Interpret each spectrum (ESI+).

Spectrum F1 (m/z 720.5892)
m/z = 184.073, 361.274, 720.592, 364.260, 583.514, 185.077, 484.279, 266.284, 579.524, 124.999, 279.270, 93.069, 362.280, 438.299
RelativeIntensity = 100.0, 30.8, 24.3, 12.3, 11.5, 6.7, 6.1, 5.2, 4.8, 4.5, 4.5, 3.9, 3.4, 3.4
annotation = C5H15NO4P+, -, C40H83NO7P+ (precursor), -, -, -, -, C18H36N+, -, C2H6O4P+, -, -, -, -
Which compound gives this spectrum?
Lipid: PC O-32:0 (C40H82NO7P, [M+H]+). Sum composition; the individual chains are not resolved. It comes off at 11.8 min.

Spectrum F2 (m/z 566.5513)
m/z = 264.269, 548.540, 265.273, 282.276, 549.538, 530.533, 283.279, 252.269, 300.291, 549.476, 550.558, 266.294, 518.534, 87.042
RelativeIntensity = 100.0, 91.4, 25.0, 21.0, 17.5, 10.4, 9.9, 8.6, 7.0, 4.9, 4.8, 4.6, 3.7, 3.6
annotation = C18H34N+, C36H70NO2+ (loss of H2O), -, C18H36NO+, -, -, -, C17H34N+, -, -, -, -, -, -
Annotation?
Lipid: Cer 18:1;O2/18:0 (C36H71NO3, [M+H]+). It comes off at 12.3 min.

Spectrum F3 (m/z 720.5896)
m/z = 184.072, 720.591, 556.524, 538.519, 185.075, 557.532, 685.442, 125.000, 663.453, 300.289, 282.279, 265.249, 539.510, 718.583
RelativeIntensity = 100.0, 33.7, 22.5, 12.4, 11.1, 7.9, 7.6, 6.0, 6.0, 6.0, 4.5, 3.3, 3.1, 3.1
annotation = C5H15NO4P+, C40H83NO7P+ (precursor), -, C34H68NO3+, -, -, -, -, -, C18H38NO2+, C18H36NO+, -, -, -
Best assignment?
Level 3: PC O-32:0 | C40H82NO7P | [M+H]+. It comes off at 12.4 min.

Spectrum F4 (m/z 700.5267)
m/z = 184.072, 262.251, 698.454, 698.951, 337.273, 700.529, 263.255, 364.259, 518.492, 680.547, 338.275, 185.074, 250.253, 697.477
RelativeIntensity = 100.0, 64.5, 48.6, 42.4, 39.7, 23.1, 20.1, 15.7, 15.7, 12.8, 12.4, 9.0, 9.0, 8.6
annotation = C5H15NO4P+, C18H32N+, -, -, C21H37O3+, C39H75NO7P+ (precursor), -, C18H39NO4P+, C34H64NO2+, -, -, -, C17H32N+, -
Annotation?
Composition C39H75NO7P+; not identified further. Likely class: Glycerophospholipids. Confidence 0.92. It comes off at 12.3 min.

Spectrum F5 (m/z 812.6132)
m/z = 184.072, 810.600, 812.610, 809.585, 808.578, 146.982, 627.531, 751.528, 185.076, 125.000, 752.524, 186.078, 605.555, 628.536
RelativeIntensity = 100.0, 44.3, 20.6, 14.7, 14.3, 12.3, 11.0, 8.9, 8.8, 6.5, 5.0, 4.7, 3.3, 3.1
annotation = C5H15NO4P+, -, C46H87NO8P+ (precursor), -, -, -, C41H71O4+, -, -, C2H6O4P+, -, -, -, -
Annotation?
C46H87NO8P+; most likely C46H86NO8P as [M+H]+. No structure assigned. Likely class: Glycerophospholipids. Confidence 0.96. It comes off at 11.3 min.

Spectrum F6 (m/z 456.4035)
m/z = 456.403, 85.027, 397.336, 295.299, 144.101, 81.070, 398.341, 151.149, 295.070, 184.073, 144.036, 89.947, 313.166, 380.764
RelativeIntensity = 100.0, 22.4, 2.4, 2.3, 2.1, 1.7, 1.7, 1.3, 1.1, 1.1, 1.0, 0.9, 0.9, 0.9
annotation = C27H54NO4+ (precursor), C4H5O2+, -, C20H39O+, C7H14NO2+, C6H9+, -, -, -, -, -, -, -, -
What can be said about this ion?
Composition C27H54NO4+; not identified further. Likely class: Fatty Acyls. Confidence 0.99. It comes off at 10.4 min.

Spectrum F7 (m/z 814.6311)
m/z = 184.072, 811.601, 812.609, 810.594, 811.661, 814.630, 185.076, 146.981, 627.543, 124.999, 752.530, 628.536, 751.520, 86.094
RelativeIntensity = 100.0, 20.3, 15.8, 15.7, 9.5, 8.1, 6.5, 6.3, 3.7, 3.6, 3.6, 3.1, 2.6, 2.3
annotation = C5H15NO4P+, -, -, -, -, C46H89NO8P+ (precursor), -, -, -, -, -, -, -, -
What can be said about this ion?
C46H89NO8P+; most likely C46H88NO8P as [M+H]+. No structure assigned. Likely class: Glycerophospholipids. Confidence 0.98. It comes off at 12.1 min.

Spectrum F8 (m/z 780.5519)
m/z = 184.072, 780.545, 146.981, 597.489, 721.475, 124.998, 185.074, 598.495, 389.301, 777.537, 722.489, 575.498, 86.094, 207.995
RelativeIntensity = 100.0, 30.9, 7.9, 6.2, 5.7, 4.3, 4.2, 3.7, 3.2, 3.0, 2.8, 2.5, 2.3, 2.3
annotation = -, C42H80NNaO8P+ (precursor), C2H5NaO4P+, -, C39H71NaO8P+ (loss of C3H9N), -, -, -, -, -, -, -, -, -
Identity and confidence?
Composition C42H80NNaO8P+; not identified further. Likely class: Glycerophospholipids. This ion alone may not settle the call. Confidence 0.96. It comes off at 12.7 min.

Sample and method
Sample origin: Mus musculus
Mass spectrometer: maXis
Project: CalTech murine model autism study
